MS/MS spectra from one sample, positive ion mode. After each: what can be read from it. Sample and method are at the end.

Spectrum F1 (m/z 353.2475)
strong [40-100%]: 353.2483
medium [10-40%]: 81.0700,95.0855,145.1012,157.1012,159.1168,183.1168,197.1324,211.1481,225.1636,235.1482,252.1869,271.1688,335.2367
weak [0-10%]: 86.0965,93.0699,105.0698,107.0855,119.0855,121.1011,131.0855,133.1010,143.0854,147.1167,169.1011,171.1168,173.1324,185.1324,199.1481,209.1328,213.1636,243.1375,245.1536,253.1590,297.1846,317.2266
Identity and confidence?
Level 4: C24H33O2+. tR 4.0 min.
Fragment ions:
  81.0700 = C6H9+
  93.0699 = C7H9+
  95.0855 = C7H11+
  105.0698 = C8H9+
  107.0855 = C8H11+
  119.0855 = C9H11+
  121.1011 = C9H13+
  131.0855 = C10H11+
  143.0854 = C11H11+
  145.1012 = C11H13+
  147.1167 = C11H15+
  157.1012 = C12H13+
  159.1168 = C12H15+
  169.1011 = C13H13+
  171.1168 = C13H15+
  173.1324 = C13H17+
  183.1168 = C14H15+
  185.1324 = C14H17+
  197.1324 = C15H17+
  199.1481 = C15H19+
  209.1328 = C16H17+
  211.1481 = C16H19+
  213.1636 = C16H21+
  225.1636 = C17H21+
  235.1482 = C18H19+
  243.1375 = C16H19O2+
  245.1536 = C16H21O2+
  252.1869 = C19H24+•
  253.1590 = C18H21O+
  271.1688 = C18H23O2+
  297.1846 = C20H25O2+
  317.2266 = C24H29+
  335.2367 = C24H31O+
  353.2483 = C24H33O2+ (precursor)

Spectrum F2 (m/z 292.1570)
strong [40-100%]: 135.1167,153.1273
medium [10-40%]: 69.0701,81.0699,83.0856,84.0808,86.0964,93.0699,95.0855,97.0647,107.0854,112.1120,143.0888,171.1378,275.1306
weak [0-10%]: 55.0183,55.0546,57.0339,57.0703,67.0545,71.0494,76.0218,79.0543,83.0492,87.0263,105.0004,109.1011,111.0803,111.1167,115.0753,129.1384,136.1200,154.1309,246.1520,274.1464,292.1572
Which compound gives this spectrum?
C13H26NO4S+; most likely C13H25NO4S as [M+H]+. No structure assigned. tR 4.0 min.
Ranked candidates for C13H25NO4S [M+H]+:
  CCCCCCCC(CC(=O)O)SCC(N)C(=O)O (in silico) 0.17
  other 0.83
Fragment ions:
  55.0183 = C3H3O+
  55.0546 = C4H7+
  57.0339 = C3H5O+
  57.0703 = C4H9+
  67.0545 = C5H7+
  69.0701 = C5H9+
  71.0494 = C4H7O+
  79.0543 = C6H7+
  81.0699 = C6H9+
  83.0856 = C6H11+
  84.0808 = C5H10N+
  86.0964 = C5H12N+
  93.0699 = C7H9+
  95.0855 = C7H11+
  97.0647 = C6H9O+
  107.0854 = C8H11+
  109.1011 = C8H13+
  111.0803 = C7H11O+
  111.1167 = C8H15+
  112.1120 = C7H14N+
  135.1167 = C10H15+
  143.0888 = C8H15S+
  153.1273 = C10H17O+
  171.1378 = C10H19O2+
  246.1520 = C12H24NO2S+
  274.1464 = C13H24NO3S+
  275.1306 = C13H23O4S+
  292.1572 = C13H26NO4S+ (precursor)

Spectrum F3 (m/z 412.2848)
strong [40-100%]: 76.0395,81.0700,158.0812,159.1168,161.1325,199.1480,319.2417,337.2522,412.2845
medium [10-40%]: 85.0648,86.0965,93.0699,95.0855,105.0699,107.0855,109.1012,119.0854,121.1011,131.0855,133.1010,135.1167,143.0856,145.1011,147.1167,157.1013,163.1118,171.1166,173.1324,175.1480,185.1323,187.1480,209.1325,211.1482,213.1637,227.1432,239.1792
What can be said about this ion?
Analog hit: Glycoursodeoxycholic acid | CC(CCC(=O)NCC(=O)O)C1CCC2C3C(O)CC4CC(O)CCC4(C)C3CCC12C | [M+H-2H2O]+ | delta -2.0157 | -H2. That gives C26H38NO3+. The link is tentative. tR 4.1 min.
Fragment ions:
  76.0395 = C2H6NO2+
  81.0700 = C6H9+
  85.0648 = C5H9O+
  93.0699 = C7H9+
  95.0855 = C7H11+
  105.0699 = C8H9+
  107.0855 = C8H11+
  109.1012 = C8H13+
  119.0854 = C9H11+
  121.1011 = C9H13+
  131.0855 = C10H11+
  135.1167 = C10H15+
  143.0856 = C11H11+
  145.1011 = C11H13+
  147.1167 = C11H15+
  157.1013 = C12H13+
  158.0812 = C7H12NO3+
  159.1168 = C12H15+
  161.1325 = C12H17+
  163.1118 = C11H15O+
  171.1166 = C13H15+
  173.1324 = C13H17+
  175.1480 = C13H19+
  185.1323 = C14H17+
  187.1480 = C14H19+
  199.1480 = C15H19+
  209.1325 = C16H17+
  211.1482 = C16H19+
  213.1637 = C16H21+
  227.1432 = C16H19O+
  239.1792 = C18H23+
  319.2417 = C24H31+
  337.2522 = C24H33O+
  412.2845 = C26H38NO3+ (precursor)

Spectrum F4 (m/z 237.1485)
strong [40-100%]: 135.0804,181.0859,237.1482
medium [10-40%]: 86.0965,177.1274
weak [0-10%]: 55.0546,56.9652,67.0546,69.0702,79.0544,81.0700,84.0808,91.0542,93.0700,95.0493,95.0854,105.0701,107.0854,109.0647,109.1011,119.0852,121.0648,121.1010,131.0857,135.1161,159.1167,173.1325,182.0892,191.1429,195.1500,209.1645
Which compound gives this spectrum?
Formula only (level 4): ion C14H21O3+; adduct uncertain. tR 4.1 min.
Fragment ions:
  69.0702 = C5H9+
  81.0700 = C6H9+
  95.0854 = C7H11+
  107.0854 = C8H11+
  135.0804 = C9H11O+
  177.1274 = C12H17O+
  181.0859 = C10H13O3+
  191.1429 = C13H19O+
  237.1482 = C14H21O3+ (precursor)

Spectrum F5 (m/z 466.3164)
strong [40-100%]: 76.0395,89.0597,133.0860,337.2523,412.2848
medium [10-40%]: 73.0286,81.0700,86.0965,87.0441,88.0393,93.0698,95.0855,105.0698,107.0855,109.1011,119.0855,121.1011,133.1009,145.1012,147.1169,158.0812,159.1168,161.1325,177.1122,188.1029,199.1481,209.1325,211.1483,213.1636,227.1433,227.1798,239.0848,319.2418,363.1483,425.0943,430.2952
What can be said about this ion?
glycocholic acid, CC(CCC(=O)NCC(=O)O)C1CCC2C3C(O)CC4CC(O)CCC4(C)C3CC(O)C12C or a close isomer (C26H43NO6, [M+H]+). tR 4.1 min.
Ranked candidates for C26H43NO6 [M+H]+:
  glycocholic acid, CC(CCC(=O)NCC(=O)O)C1CCC2C3C(O)CC4CC(O)CCC4(C)C3CC(O)C12C 0.18
  CC(CCC(=O)NCC(=O)O)C1CCC2C3(O)CCC4CC(O)CCC4(C)C3CC(O)C12C 0.10
  CC(CCC(=O)NCC(=O)O)C1CCC2C3CC(O)C4(O)CC(O)CCC4(C)C3CCC12C 0.03
  other 0.69
Fragment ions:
  73.0286 = C3H5O2+
  76.0395 = C2H6NO2+
  81.0700 = C6H9+
  86.0965 = C5H12N+
  87.0441 = C4H7O2+
  88.0393 = C3H6NO2+
  93.0698 = C7H9+
  95.0855 = C7H11+
  105.0698 = C8H9+
  107.0855 = C8H11+
  109.1011 = C8H13+
  119.0855 = C9H11+
  121.1011 = C9H13+
  145.1012 = C11H13+
  147.1169 = C11H15+
  158.0812 = C7H12NO3+
  159.1168 = C12H15+
  161.1325 = C12H17+
  199.1481 = C15H19+
  209.1325 = C16H17+
  211.1483 = C16H19+
  213.1636 = C16H21+
  227.1433 = C16H19O+
  227.1798 = C17H23+
  319.2418 = C24H31+
  337.2523 = C24H33O+
  412.2848 = C26H38NO3+
  430.2952 = C26H40NO4+

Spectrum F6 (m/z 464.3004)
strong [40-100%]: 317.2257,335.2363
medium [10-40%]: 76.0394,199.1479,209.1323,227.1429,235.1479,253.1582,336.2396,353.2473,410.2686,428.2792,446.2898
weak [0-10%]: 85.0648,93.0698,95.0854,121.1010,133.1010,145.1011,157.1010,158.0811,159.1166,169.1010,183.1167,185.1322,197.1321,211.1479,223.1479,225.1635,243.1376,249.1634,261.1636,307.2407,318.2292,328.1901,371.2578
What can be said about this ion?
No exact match. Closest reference: glycocholic acid, CC(CCC(O)=NCC(=O)O)C1CCC2C3C(O)CC4CC(O)CCC4(C)C3CC(O)C12C ([M+H]+ 466.3163), shifted by -2.0157 (-H2). Likely C26H41NO6, observed as [M+H]+. Most simply two fewer hydrogens (one more ring or double bond), position undetermined. The link is tentative. tR 4.2 min.
Fragment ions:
  76.0394 = C2H6NO2+
  145.1011 = C11H13+
  157.1010 = C12H13+
  158.0811 = C7H12NO3+
  159.1166 = C12H15+
  169.1010 = C13H13+
  183.1167 = C14H15+
  185.1322 = C14H17+
  197.1321 = C15H17+
  199.1479 = C15H19+
  209.1323 = C16H17+
  211.1479 = C16H19+
  223.1479 = C17H19+
  225.1635 = C17H21+
  227.1429 = C16H19O+
  235.1479 = C18H19+
  253.1582 = C18H21O+
  307.2407 = C23H31+
  317.2257 = C24H29+
  335.2363 = C24H31O+
  353.2473 = C24H33O2+
  410.2686 = C26H36NO3+
  428.2792 = C26H38NO4+
  446.2898 = C26H40NO5+

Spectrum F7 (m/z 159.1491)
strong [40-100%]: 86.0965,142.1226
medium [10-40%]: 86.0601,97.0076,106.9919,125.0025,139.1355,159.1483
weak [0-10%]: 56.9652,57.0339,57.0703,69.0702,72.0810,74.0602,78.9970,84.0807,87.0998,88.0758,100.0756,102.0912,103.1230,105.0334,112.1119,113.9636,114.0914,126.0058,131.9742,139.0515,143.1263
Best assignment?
Ion formula C8H19N2O+; adduct and structure open. tR 4.2 min.
Fragment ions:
  57.0339 = C3H5O+
  57.0703 = C4H9+
  69.0702 = C5H9+
  72.0810 = C4H10N+
  86.0601 = C4H8NO+
  86.0965 = C5H12N+
  102.0912 = C5H12NO+
  103.1230 = C5H15N2+
  142.1226 = C8H16NO+
  159.1483 = C8H19N2O+ (precursor)

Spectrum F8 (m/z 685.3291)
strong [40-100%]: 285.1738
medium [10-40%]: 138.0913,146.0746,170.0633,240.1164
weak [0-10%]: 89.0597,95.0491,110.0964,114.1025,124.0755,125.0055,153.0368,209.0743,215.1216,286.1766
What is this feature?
Unassigned. tR 4.2 min.

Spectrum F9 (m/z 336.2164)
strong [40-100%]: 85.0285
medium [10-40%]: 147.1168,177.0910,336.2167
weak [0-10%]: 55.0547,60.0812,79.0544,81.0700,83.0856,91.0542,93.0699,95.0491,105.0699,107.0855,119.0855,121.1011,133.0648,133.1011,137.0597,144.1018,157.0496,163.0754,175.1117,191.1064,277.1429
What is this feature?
Ion formula C19H30NO4+; adduct and structure open. Class: Fatty Acyls. tR 4.3 min.
Fragment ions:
  60.0812 = C3H10N+
  85.0285 = C4H5O2+
  91.0542 = C7H7+
  105.0699 = C8H9+
  119.0855 = C9H11+
  137.0597 = C8H9O2+
  147.1168 = C11H15+
  157.0496 = C7H9O4+
  175.1117 = C12H15O+
  177.0910 = C11H13O2+
  277.1429 = C16H21O4+
  336.2167 = C19H30NO4+ (precursor)

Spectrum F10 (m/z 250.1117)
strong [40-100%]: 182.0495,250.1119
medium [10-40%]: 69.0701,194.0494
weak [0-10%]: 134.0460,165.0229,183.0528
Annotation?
Ion formula C11H16N5S+; adduct and structure open. tR 4.3 min.
Fragment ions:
  69.0701 = C5H9+
  182.0495 = C6H8N5S+
  194.0494 = C7H8N5S+
  250.1119 = C11H16N5S+ (precursor)

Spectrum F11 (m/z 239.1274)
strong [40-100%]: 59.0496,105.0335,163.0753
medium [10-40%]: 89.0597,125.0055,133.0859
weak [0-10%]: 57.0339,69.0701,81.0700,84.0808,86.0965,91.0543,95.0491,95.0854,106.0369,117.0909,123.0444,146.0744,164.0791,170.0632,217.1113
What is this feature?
C13H19O4+; most likely C13H18O4 as [M+H]+. No structure assigned. tR 4.3 min.
Ranked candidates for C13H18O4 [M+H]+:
  2-[2-(2-methoxyethoxy)ethoxy]-1-phenylethanone, COCCOCCOCC(=O)c1ccccc1 0.14
  1-(2-hydroxypropoxy)propan-2-yl benzoate, CC(O)COCC(C)OC(=O)c1ccccc1 0.09
  other 0.77
Fragment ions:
  57.0339 = C3H5O+
  59.0496 = C3H7O+
  89.0597 = C4H9O2+
  95.0491 = C6H7O+
  105.0335 = C7H5O+
  117.0909 = C6H13O2+
  163.0753 = C10H11O2+

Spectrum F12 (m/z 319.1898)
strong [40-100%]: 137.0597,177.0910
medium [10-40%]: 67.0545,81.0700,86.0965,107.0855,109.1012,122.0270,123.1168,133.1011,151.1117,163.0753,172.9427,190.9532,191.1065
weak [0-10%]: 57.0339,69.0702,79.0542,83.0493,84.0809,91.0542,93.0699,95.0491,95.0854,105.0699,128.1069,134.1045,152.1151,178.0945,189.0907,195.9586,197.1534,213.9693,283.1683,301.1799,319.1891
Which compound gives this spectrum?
Formula only (level 4): ion C19H27O4+; adduct uncertain. tR 4.3 min.
Fragment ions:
  67.0545 = C5H7+
  69.0702 = C5H9+
  79.0542 = C6H7+
  81.0700 = C6H9+
  83.0493 = C5H7O+
  91.0542 = C7H7+
  93.0699 = C7H9+
  95.0491 = C6H7O+
  95.0854 = C7H11+
  105.0699 = C8H9+
  107.0855 = C8H11+
  109.1012 = C8H13+
  123.1168 = C9H15+
  137.0597 = C8H9O2+
  151.1117 = C10H15O+
  163.0753 = C10H11O2+
  177.0910 = C11H13O2+
  189.0907 = C12H13O2+
  191.1065 = C12H15O2+
  197.1534 = C12H21O2+
  283.1683 = C19H23O2+
  301.1799 = C19H25O3+
  319.1891 = C19H27O4+ (precursor)

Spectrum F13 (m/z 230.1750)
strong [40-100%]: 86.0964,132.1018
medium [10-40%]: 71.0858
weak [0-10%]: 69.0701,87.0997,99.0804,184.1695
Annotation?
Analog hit: Leu-C7:0 | CCCCCCC(=O)NC(CC(C)C)C(=O)O | [M+H]+ | delta -14.0157 | -CH2. Likely C12H23NO3, observed as [M+H]+. Reads as one CH2 fewer (demethylated form or lower homolog). tR 4.3 min.
Fragment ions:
  69.0701 = C5H9+
  71.0858 = C5H11+
  86.0964 = C5H12N+
  99.0804 = C6H11O+
  132.1018 = C6H14NO2+
  184.1695 = C11H22NO+

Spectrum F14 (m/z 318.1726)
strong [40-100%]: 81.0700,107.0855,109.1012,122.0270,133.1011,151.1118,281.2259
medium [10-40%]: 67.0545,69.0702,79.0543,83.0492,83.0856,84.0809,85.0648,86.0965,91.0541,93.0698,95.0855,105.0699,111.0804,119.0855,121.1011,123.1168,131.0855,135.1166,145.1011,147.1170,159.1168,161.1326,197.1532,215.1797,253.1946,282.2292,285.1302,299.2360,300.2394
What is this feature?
C15H28NO4S+; most likely C15H27NO4S as [M+H]+. No structure assigned. tR 4.3 min.
Fragment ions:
  67.0545 = C5H7+
  69.0702 = C5H9+
  79.0543 = C6H7+
  81.0700 = C6H9+
  83.0492 = C5H7O+
  83.0856 = C6H11+
  84.0809 = C5H10N+
  85.0648 = C5H9O+
  86.0965 = C5H12N+
  91.0541 = C7H7+
  93.0698 = C7H9+
  95.0855 = C7H11+
  105.0699 = C8H9+
  107.0855 = C8H11+
  109.1012 = C8H13+
  111.0804 = C7H11O+
  119.0855 = C9H11+
  121.1011 = C9H13+
  122.0270 = C3H8NO2S+
  123.1168 = C9H15+
  131.0855 = C10H11+
  135.1166 = C10H15+
  145.1011 = C11H13+
  147.1170 = C11H15+
  151.1118 = C10H15O+
  159.1168 = C12H15+
  161.1326 = C12H17+
  197.1532 = C12H21O2+

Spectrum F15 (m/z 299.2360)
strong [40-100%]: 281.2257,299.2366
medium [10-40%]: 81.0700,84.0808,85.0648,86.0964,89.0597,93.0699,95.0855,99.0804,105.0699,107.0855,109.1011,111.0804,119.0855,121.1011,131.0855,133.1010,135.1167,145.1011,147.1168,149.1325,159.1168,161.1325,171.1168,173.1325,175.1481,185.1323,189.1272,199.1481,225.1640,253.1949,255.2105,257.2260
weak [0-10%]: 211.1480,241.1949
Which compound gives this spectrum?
Formula only (level 4): ion C21H31O+; adduct uncertain. tR 4.3 min.
Fragment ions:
  81.0700 = C6H9+
  85.0648 = C5H9O+
  93.0699 = C7H9+
  95.0855 = C7H11+
  99.0804 = C6H11O+
  105.0699 = C8H9+
  107.0855 = C8H11+
  109.1011 = C8H13+
  111.0804 = C7H11O+
  119.0855 = C9H11+
  121.1011 = C9H13+
  131.0855 = C10H11+
  135.1167 = C10H15+
  145.1011 = C11H13+
  147.1168 = C11H15+
  149.1325 = C11H17+
  159.1168 = C12H15+
  161.1325 = C12H17+
  171.1168 = C13H15+
  173.1325 = C13H17+
  175.1481 = C13H19+
  185.1323 = C14H17+
  189.1272 = C13H17O+
  199.1481 = C15H19+
  211.1480 = C16H19+
  225.1640 = C17H21+
  241.1949 = C18H25+
  253.1949 = C19H25+
  255.2105 = C19H27+
  257.2260 = C19H29+
  281.2257 = C21H29+
  299.2366 = C21H31O+ (precursor)

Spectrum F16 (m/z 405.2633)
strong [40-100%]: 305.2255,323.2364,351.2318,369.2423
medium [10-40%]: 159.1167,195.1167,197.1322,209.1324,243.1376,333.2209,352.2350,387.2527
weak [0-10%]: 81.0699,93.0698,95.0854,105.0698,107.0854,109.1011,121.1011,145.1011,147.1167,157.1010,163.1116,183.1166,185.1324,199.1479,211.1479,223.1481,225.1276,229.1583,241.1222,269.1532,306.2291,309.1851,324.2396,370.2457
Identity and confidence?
Neutral formula C24H36O5 ([M+H]+); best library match 3a-7,12-diketo-cholanic-acid, SMILES CC(CCC(=O)O)C1CCC2C3C(=O)CC4CC(O)CCC4(C)C3CC(=O)C12C. tR 4.4 min.
Fragment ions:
  93.0698 = C7H9+
  95.0854 = C7H11+
  105.0698 = C8H9+
  107.0854 = C8H11+
  109.1011 = C8H13+
  121.1011 = C9H13+
  145.1011 = C11H13+
  147.1167 = C11H15+
  157.1010 = C12H13+
  159.1167 = C12H15+
  163.1116 = C11H15O+
  183.1166 = C14H15+
  185.1324 = C14H17+
  195.1167 = C15H15+
  197.1322 = C15H17+
  199.1479 = C15H19+
  209.1324 = C16H17+
  211.1479 = C16H19+
  229.1583 = C16H21O+
  243.1376 = C16H19O2+
  305.2255 = C23H29+
  309.1851 = C21H25O2+
  323.2364 = C23H31O+
  333.2209 = C24H29O+
  351.2318 = C24H31O2+
  369.2423 = C24H33O3+
  387.2527 = C24H35O4+

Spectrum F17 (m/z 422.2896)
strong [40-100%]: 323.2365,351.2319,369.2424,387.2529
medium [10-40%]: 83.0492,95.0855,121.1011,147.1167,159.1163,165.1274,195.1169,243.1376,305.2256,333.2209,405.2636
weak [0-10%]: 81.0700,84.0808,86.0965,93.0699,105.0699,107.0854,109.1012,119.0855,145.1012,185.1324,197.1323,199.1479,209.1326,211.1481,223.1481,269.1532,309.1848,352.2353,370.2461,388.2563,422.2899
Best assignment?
Ion formula C24H40NO5+; adduct and structure open. tR 4.4 min.
Fragment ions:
  81.0700 = C6H9+
  83.0492 = C5H7O+
  93.0699 = C7H9+
  95.0855 = C7H11+
  105.0699 = C8H9+
  107.0854 = C8H11+
  109.1012 = C8H13+
  119.0855 = C9H11+
  121.1011 = C9H13+
  145.1012 = C11H13+
  147.1167 = C11H15+
  159.1163 = C12H15+
  165.1274 = C11H17O+
  185.1324 = C14H17+
  195.1169 = C15H15+
  197.1323 = C15H17+
  199.1479 = C15H19+
  209.1326 = C16H17+
  211.1481 = C16H19+
  223.1481 = C17H19+
  305.2256 = C23H29+
  309.1848 = C21H25O2+
  323.2365 = C23H31O+
  333.2209 = C24H29O+
  351.2319 = C24H31O2+
  369.2424 = C24H33O3+
  387.2529 = C24H35O4+
  405.2636 = C24H37O5+
  422.2899 = C24H40NO5+ (precursor)

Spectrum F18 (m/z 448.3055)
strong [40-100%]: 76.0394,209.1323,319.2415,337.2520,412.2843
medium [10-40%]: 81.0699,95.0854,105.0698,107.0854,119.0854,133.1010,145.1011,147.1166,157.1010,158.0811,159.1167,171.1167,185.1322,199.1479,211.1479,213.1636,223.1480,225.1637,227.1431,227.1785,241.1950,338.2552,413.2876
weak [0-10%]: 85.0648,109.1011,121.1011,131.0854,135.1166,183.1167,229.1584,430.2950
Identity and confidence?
Ion formula C26H42NO5+; adduct and structure open. tR 4.5 min.
Fragment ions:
  76.0394 = C2H6NO2+
  81.0699 = C6H9+
  85.0648 = C5H9O+
  95.0854 = C7H11+
  105.0698 = C8H9+
  107.0854 = C8H11+
  109.1011 = C8H13+
  119.0854 = C9H11+
  121.1011 = C9H13+
  131.0854 = C10H11+
  135.1166 = C10H15+
  145.1011 = C11H13+
  147.1166 = C11H15+
  157.1010 = C12H13+
  158.0811 = C7H12NO3+
  159.1167 = C12H15+
  171.1167 = C13H15+
  183.1167 = C14H15+
  185.1322 = C14H17+
  199.1479 = C15H19+
  209.1323 = C16H17+
  211.1479 = C16H19+
  213.1636 = C16H21+
  223.1480 = C17H19+
  225.1637 = C17H21+
  227.1431 = C16H19O+
  227.1785 = C17H23+
  229.1584 = C16H21O+
  241.1950 = C18H25+
  319.2415 = C24H31+
  337.2520 = C24H33O+
  412.2843 = C26H38NO3+
  430.2950 = C26H40NO4+

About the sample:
Source: Homo sapiens
Mass spectrometer: Q Exactive
Study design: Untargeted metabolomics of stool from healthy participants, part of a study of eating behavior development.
Sample: clinical group: healthy; method: C18 RP-UHPLC, Q Exactive, positive mode; extract: ethanol-water (9:1); material: stool
Dataset: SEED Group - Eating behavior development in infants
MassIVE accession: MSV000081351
